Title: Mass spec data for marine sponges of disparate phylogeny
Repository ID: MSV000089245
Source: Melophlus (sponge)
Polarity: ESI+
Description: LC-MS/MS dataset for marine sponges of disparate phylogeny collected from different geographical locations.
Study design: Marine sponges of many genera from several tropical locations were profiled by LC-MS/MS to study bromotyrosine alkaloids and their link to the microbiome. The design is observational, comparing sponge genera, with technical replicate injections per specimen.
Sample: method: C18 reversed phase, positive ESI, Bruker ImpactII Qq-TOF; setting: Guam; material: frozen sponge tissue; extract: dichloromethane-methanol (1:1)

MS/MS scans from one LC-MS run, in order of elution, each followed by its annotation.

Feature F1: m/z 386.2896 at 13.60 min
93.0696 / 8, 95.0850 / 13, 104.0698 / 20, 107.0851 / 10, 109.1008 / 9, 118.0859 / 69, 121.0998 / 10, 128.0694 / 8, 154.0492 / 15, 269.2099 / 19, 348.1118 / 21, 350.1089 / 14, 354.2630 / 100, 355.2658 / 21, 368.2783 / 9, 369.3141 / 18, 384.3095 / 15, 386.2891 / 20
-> Ion C21H40NO5+, likely [M+H]+ of C21H39NO5; structure open.
Peaks:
  93.0696: C7H9+
  95.0850: C7H11+
  104.0698: C4H10NO2+
  107.0851: C8H11+
  109.1008: C8H13+
  118.0859: C5H12NO2+
  154.0492: C7H8NO3+
  269.2099: C16H29O3+
  354.2630: C20H36NO4+
  368.2783: C21H38NO4+
  386.2891: C21H40NO5+ (precursor)

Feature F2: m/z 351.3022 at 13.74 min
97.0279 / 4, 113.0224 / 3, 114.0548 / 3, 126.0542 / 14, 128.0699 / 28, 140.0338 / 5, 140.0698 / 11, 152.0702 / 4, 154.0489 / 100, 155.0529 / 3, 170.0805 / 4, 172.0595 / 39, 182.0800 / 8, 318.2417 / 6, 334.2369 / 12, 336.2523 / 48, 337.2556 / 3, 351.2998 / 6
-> Unassigned.

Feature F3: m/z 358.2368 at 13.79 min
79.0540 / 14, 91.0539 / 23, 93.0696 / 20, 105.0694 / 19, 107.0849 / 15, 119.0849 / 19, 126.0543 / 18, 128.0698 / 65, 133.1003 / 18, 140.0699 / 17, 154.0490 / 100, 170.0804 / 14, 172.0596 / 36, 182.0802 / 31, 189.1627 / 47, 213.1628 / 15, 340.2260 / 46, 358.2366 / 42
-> Ion formula C22H32NO3+; adduct and structure open.
Peaks:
  79.0540: C6H7+
  91.0539: C7H7+
  93.0696: C7H9+
  105.0694: C8H9+
  107.0849: C8H11+
  119.0849: C9H11+
  126.0543: C6H8NO2+
  128.0698: C6H10NO2+
  133.1003: C10H13+
  140.0699: C7H10NO2+
  154.0490: C7H8NO3+
  170.0804: C8H12NO3+
  182.0802: C9H12NO3+
  189.1627: C14H21+
  213.1628: C16H21+
  340.2260: C22H30NO2+
  358.2366: C22H32NO3+ (precursor)

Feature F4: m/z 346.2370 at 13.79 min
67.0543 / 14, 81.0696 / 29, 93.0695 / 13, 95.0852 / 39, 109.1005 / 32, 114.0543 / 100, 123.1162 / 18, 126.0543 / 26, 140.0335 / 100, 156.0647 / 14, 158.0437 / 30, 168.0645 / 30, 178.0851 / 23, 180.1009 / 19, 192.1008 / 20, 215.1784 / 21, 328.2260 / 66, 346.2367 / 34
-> Ion C21H32NO3+, likely [M+H]+ of C21H31NO3; structure open.
Peaks:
  67.0543: C5H7+
  81.0696: C6H9+
  93.0695: C7H9+
  95.0852: C7H11+
  109.1005: C8H13+
  114.0543: C5H8NO2+
  123.1162: C9H15+
  126.0543: C6H8NO2+
  140.0335: C6H6NO3+
  156.0647: C7H10NO3+
  168.0645: C8H10NO3+
  178.0851: C10H12NO2+
  180.1009: C10H14NO2+
  192.1008: C11H14NO2+
  215.1784: C16H23+
  328.2260: C21H30NO2+
  346.2367: C21H32NO3+ (precursor)

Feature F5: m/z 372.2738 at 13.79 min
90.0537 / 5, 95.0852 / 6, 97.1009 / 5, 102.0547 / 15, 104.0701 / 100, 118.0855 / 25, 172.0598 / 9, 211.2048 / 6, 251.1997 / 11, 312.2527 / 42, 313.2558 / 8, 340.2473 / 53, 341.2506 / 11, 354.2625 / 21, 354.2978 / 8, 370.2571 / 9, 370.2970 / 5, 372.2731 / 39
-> Ion C20H38NO5+, likely [M+H]+ of C20H37NO5; structure open.
Peaks:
  95.0852: C7H11+
  97.1009: C7H13+
  102.0547: C4H8NO2+
  104.0701: C4H10NO2+
  118.0855: C5H12NO2+
  172.0598: C7H10NO4+
  211.2048: C14H27O+
  251.1997: C16H27O2+
  312.2527: C18H34NO3+
  340.2473: C19H34NO4+
  354.2625: C20H36NO4+
  372.2731: C20H38NO5+ (precursor)

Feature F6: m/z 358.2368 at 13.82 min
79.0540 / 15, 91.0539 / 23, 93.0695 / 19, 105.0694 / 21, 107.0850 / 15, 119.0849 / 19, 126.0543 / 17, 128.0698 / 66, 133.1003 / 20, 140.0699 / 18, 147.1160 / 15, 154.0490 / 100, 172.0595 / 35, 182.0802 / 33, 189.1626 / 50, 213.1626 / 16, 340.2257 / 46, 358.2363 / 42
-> Ion formula C22H32NO3+; adduct and structure open.
Peaks:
  79.0540: C6H7+
  91.0539: C7H7+
  93.0695: C7H9+
  105.0694: C8H9+
  107.0850: C8H11+
  119.0849: C9H11+
  126.0543: C6H8NO2+
  128.0698: C6H10NO2+
  133.1003: C10H13+
  140.0699: C7H10NO2+
  147.1160: C11H15+
  154.0490: C7H8NO3+
  182.0802: C9H12NO3+
  189.1626: C14H21+
  213.1626: C16H21+
  340.2257: C22H30NO2+
  358.2363: C22H32NO3+ (precursor)

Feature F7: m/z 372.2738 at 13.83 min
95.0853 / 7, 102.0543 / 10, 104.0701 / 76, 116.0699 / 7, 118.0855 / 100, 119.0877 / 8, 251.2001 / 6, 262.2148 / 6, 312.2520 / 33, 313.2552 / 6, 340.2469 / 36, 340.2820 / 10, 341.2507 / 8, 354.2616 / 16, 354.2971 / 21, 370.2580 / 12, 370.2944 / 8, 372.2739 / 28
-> Ion C20H38NO5+, likely [M+H]+ of C20H37NO5; structure open.
Peaks:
  95.0853: C7H11+
  102.0543: C4H8NO2+
  104.0701: C4H10NO2+
  116.0699: C5H10NO2+
  118.0855: C5H12NO2+
  251.2001: C16H27O2+
  312.2520: C18H34NO3+
  340.2469: C19H34NO4+
  372.2739: C20H38NO5+ (precursor)

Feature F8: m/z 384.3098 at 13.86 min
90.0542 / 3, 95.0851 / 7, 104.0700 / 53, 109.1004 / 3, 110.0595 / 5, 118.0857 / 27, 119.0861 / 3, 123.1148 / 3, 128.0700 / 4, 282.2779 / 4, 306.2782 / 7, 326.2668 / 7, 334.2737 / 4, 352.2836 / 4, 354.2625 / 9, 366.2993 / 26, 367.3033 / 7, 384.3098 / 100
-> Ion formula C22H42NO4+; adduct and structure open.
Peaks:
  90.0542: C3H8NO2+
  95.0851: C7H11+
  104.0700: C4H10NO2+
  109.1004: C8H13+
  110.0595: C6H8NO+
  118.0857: C5H12NO2+
  128.0700: C6H10NO2+
  282.2779: C18H36NO+
  306.2782: C20H36NO+
  334.2737: C21H36NO2+
  352.2836: C21H38NO3+
  354.2625: C20H36NO4+
  366.2993: C22H40NO3+
  384.3098: C22H42NO4+ (precursor)

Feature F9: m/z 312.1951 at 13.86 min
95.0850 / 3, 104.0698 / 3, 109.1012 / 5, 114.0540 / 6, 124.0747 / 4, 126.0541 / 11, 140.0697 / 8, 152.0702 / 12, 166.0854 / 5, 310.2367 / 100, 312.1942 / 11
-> Unknown.

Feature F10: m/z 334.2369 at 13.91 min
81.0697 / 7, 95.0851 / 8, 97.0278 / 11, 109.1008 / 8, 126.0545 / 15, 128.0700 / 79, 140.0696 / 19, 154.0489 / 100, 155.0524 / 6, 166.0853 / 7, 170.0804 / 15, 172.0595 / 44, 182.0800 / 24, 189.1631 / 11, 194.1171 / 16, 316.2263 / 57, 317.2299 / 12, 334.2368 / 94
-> Ion formula C20H32NO3+; adduct and structure open.
Peaks:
  81.0697: C6H9+
  95.0851: C7H11+
  97.0278: C5H5O2+
  109.1008: C8H13+
  126.0545: C6H8NO2+
  128.0700: C6H10NO2+
  140.0696: C7H10NO2+
  154.0489: C7H8NO3+
  166.0853: C9H12NO2+
  170.0804: C8H12NO3+
  182.0800: C9H12NO3+
  189.1631: C14H21+
  194.1171: C11H16NO2+
  316.2263: C20H30NO2+
  334.2368: C20H32NO3+ (precursor)

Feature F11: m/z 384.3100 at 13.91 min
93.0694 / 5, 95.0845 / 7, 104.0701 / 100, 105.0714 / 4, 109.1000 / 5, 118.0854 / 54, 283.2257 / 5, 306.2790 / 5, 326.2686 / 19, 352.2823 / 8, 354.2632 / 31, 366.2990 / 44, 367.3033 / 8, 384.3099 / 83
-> Ion formula C22H42NO4+; adduct and structure open.
Peaks:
  93.0694: C7H9+
  95.0845: C7H11+
  104.0701: C4H10NO2+
  118.0854: C5H12NO2+
  283.2257: C17H31O3+
  306.2790: C20H36NO+
  326.2686: C19H36NO3+
  354.2632: C20H36NO4+
  366.2990: C22H40NO3+
  384.3099: C22H42NO4+ (precursor)

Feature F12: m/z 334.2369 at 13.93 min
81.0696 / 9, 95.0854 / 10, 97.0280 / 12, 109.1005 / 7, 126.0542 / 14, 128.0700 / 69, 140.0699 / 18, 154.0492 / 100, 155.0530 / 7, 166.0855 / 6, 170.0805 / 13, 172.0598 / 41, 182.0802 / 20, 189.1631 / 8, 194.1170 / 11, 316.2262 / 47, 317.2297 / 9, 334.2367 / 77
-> Ion formula C20H32NO3+; adduct and structure open.
Peaks:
  81.0696: C6H9+
  95.0854: C7H11+
  97.0280: C5H5O2+
  109.1005: C8H13+
  126.0542: C6H8NO2+
  128.0700: C6H10NO2+
  140.0699: C7H10NO2+
  154.0492: C7H8NO3+
  166.0855: C9H12NO2+
  170.0805: C8H12NO3+
  182.0802: C9H12NO3+
  189.1631: C14H21+
  194.1170: C11H16NO2+
  316.2262: C20H30NO2+
  334.2367: C20H32NO3+ (precursor)

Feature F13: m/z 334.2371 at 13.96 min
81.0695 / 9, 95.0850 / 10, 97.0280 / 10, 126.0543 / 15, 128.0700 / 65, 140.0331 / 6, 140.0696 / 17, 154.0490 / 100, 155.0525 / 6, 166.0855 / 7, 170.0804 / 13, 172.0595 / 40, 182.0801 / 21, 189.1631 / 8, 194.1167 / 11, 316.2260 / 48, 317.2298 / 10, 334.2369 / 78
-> Ion formula C20H32NO3+; adduct and structure open.
Peaks:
  81.0695: C6H9+
  95.0850: C7H11+
  97.0280: C5H5O2+
  126.0543: C6H8NO2+
  128.0700: C6H10NO2+
  140.0696: C7H10NO2+
  154.0490: C7H8NO3+
  166.0855: C9H12NO2+
  170.0804: C8H12NO3+
  182.0801: C9H12NO3+
  189.1631: C14H21+
  194.1167: C11H16NO2+
  316.2260: C20H30NO2+
  334.2369: C20H32NO3+ (precursor)

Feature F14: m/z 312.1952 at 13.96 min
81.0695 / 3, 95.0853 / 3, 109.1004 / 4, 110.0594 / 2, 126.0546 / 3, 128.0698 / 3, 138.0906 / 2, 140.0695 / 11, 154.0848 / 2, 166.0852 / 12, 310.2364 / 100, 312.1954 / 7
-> Unassigned.

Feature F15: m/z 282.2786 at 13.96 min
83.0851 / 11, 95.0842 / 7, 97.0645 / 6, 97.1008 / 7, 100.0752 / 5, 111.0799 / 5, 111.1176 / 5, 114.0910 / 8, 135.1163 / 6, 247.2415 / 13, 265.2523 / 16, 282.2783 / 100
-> Ion C18H36NO+, likely [M+H]+ of C18H35NO; structure open.
Peaks:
  83.0851: C6H11+
  97.0645: C6H9O+
  97.1008: C7H13+
  100.0752: C5H10NO+
  111.0799: C7H11O+
  111.1176: C8H15+
  114.0910: C6H12NO+
  135.1163: C10H15+
  247.2415: C18H31+
  265.2523: C18H33O+
  282.2783: C18H36NO+ (precursor)

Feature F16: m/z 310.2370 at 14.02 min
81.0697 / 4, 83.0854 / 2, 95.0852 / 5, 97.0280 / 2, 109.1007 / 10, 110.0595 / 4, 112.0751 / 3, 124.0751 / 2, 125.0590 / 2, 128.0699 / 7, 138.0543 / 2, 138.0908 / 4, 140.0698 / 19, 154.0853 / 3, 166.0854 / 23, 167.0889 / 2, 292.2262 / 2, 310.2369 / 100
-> Level 2: C18H31NO3 | [M+H]+ | CCCCCCCCCCCC(=O)c1c(O)c(C)n(C)c1O The spectrum does not place double bonds or branches.
Peaks:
  81.0697: C6H9+
  83.0854: C6H11+
  95.0852: C7H11+
  97.0280: C5H5O2+
  109.1007: C8H13+
  110.0595: C6H8NO+
  112.0751: C6H10NO+
  124.0751: C7H10NO+
  125.0590: C7H9O2+
  128.0699: C6H10NO2+
  138.0543: C7H8NO2+
  138.0908: C8H12NO+
  140.0698: C7H10NO2+
  154.0853: C8H12NO2+
  166.0854: C9H12NO2+
  292.2262: C18H30NO2+
  310.2369: C18H32NO3+ (precursor)

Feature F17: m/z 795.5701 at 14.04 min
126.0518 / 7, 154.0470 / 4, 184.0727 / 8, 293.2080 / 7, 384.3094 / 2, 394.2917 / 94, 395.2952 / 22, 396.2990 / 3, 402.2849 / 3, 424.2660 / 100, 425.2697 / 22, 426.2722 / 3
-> No annotation.

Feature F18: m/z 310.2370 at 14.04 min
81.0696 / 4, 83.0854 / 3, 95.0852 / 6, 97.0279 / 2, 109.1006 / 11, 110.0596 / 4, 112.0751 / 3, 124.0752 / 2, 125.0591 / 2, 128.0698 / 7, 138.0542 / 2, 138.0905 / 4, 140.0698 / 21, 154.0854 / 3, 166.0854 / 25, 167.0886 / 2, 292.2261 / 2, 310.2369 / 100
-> Level 2: C18H31NO3 | [M+H]+ | CCCCCCCCCCCC(=O)c1c(O)c(C)n(C)c1O Chain, branch and double-bond positions are not determined.
Peaks:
  81.0696: C6H9+
  83.0854: C6H11+
  95.0852: C7H11+
  97.0279: C5H5O2+
  109.1006: C8H13+
  110.0596: C6H8NO+
  112.0751: C6H10NO+
  124.0752: C7H10NO+
  125.0591: C7H9O2+
  128.0698: C6H10NO2+
  138.0542: C7H8NO2+
  138.0905: C8H12NO+
  140.0698: C7H10NO2+
  154.0854: C8H12NO2+
  166.0854: C9H12NO2+
  292.2261: C18H30NO2+
  310.2369: C18H32NO3+ (precursor)

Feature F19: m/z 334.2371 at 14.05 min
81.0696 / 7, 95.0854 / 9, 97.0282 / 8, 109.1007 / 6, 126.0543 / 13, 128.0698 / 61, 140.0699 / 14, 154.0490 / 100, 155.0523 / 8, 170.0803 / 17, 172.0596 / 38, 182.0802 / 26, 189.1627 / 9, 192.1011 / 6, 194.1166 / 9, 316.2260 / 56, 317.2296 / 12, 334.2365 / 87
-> Ion formula C20H32NO3+; adduct and structure open.
Peaks:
  81.0696: C6H9+
  95.0854: C7H11+
  97.0282: C5H5O2+
  109.1007: C8H13+
  126.0543: C6H8NO2+
  128.0698: C6H10NO2+
  140.0699: C7H10NO2+
  154.0490: C7H8NO3+
  170.0803: C8H12NO3+
  182.0802: C9H12NO3+
  189.1627: C14H21+
  192.1011: C11H14NO2+
  194.1166: C11H16NO2+
  316.2260: C20H30NO2+
  334.2365: C20H32NO3+ (precursor)

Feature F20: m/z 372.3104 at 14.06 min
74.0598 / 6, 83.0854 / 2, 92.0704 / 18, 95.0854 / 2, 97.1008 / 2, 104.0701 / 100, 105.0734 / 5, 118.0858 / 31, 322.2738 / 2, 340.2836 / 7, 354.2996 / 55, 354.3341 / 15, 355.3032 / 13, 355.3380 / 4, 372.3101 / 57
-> Ion formula C21H42NO4+; adduct and structure open.
Peaks:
  74.0598: C3H8NO+
  92.0704: C3H10NO2+
  104.0701: C4H10NO2+
  118.0858: C5H12NO2+
  340.2836: C20H38NO3+
  354.2996: C21H40NO3+
  372.3101: C21H42NO4+ (precursor)

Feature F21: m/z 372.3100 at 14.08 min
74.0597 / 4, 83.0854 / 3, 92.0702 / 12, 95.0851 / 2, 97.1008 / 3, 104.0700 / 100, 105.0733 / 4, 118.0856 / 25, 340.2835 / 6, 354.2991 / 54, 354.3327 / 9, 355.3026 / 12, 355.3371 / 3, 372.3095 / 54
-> Ion formula C21H42NO4+; adduct and structure open. Likely class: Carboxylic acids and derivatives.
Peaks:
  74.0597: C3H8NO+
  92.0702: C3H10NO2+
  104.0700: C4H10NO2+
  118.0856: C5H12NO2+
  340.2835: C20H38NO3+
  354.2991: C21H40NO3+
  372.3095: C21H42NO4+ (precursor)

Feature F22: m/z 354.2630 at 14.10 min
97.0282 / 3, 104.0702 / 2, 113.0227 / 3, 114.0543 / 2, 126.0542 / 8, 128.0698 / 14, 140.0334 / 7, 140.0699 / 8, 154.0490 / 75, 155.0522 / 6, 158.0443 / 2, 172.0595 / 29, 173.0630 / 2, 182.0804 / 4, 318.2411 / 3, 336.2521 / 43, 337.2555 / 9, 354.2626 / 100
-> Ion C20H36NO4+, likely [M+H]+ of C20H35NO4; structure open.
Peaks:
  97.0282: C5H5O2+
  126.0542: C6H8NO2+
  128.0698: C6H10NO2+
  140.0334: C6H6NO3+
  140.0699: C7H10NO2+
  154.0490: C7H8NO3+
  172.0595: C7H10NO4+
  182.0804: C9H12NO3+
  336.2521: C20H34NO3+
  354.2626: C20H36NO4+ (precursor)

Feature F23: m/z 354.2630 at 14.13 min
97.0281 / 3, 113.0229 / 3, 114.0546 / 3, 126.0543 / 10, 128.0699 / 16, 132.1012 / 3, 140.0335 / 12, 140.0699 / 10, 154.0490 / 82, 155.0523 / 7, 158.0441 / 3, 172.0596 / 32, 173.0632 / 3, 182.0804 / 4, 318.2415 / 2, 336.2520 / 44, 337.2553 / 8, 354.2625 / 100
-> Ion C20H36NO4+, likely [M+H]+ of C20H35NO4; structure open.
Peaks:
  97.0281: C5H5O2+
  113.0229: C5H5O3+
  126.0543: C6H8NO2+
  128.0699: C6H10NO2+
  140.0335: C6H6NO3+
  140.0699: C7H10NO2+
  154.0490: C7H8NO3+
  158.0441: C6H8NO4+
  172.0596: C7H10NO4+
  182.0804: C9H12NO3+
  336.2520: C20H34NO3+
  354.2625: C20H36NO4+ (precursor)

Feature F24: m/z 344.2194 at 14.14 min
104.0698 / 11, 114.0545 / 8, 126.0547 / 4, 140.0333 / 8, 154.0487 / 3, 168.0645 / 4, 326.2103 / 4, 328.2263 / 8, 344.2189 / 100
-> Ion formula C19H31NNaO3+; adduct and structure open. This ion alone may not settle the call.
Peaks:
  104.0698: C4H10NO2+
  114.0545: C5H8NO2+
  126.0547: C6H8NO2+
  140.0333: C6H6NO3+
  168.0645: C8H10NO3+
  326.2103: C19H29NNaO2+
  344.2189: C19H31NNaO3+ (precursor)

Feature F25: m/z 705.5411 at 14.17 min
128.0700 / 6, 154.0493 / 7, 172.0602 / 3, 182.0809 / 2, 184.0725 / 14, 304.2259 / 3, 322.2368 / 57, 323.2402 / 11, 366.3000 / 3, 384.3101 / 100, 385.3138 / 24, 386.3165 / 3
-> Unassigned.

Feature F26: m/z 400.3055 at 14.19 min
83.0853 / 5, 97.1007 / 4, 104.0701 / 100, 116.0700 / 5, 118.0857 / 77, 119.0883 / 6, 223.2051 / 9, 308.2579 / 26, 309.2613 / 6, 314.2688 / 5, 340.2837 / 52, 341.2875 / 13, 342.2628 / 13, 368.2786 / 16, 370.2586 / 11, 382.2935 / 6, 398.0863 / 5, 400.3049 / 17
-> Ion formula C22H42NO5+; adduct and structure open.
Peaks:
  83.0853: C6H11+
  97.1007: C7H13+
  104.0701: C4H10NO2+
  116.0700: C5H10NO2+
  118.0857: C5H12NO2+
  223.2051: C15H27O+
  308.2579: C19H34NO2+
  314.2688: C18H36NO3+
  340.2837: C20H38NO3+
  342.2628: C19H36NO4+
  368.2786: C21H38NO4+
  370.2586: C20H36NO5+
  382.2935: C22H40NO4+
  400.3049: C22H42NO5+ (precursor)

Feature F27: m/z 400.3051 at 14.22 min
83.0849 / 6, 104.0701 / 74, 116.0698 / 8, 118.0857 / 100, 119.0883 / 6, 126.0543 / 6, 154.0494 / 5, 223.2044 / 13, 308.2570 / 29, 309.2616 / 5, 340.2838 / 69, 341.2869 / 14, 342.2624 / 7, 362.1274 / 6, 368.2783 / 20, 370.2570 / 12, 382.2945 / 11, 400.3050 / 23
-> Ion formula C22H42NO5+; adduct and structure open.
Peaks:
  83.0849: C6H11+
  104.0701: C4H10NO2+
  116.0698: C5H10NO2+
  118.0857: C5H12NO2+
  126.0543: C6H8NO2+
  154.0494: C7H8NO3+
  223.2044: C15H27O+
  308.2570: C19H34NO2+
  340.2838: C20H38NO3+
  342.2624: C19H36NO4+
  368.2783: C21H38NO4+
  370.2570: C20H36NO5+
  382.2945: C22H40NO4+
  400.3050: C22H42NO5+ (precursor)

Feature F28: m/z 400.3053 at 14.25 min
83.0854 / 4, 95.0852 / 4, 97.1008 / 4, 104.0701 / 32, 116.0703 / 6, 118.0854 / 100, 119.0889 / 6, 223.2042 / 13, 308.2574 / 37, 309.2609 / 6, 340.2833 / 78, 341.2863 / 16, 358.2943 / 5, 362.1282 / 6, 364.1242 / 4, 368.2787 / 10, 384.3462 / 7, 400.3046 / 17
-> Ion formula C22H42NO5+; adduct and structure open.
Peaks:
  83.0854: C6H11+
  95.0852: C7H11+
  97.1008: C7H13+
  104.0701: C4H10NO2+
  116.0703: C5H10NO2+
  118.0854: C5H12NO2+
  308.2574: C19H34NO2+
  340.2833: C20H38NO3+
  358.2943: C20H40NO4+
  368.2787: C21H38NO4+
  400.3046: C22H42NO5+ (precursor)

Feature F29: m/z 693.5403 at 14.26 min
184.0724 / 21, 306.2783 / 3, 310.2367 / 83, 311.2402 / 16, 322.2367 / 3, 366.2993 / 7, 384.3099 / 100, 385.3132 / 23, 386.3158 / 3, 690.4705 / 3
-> No confident match or formula.
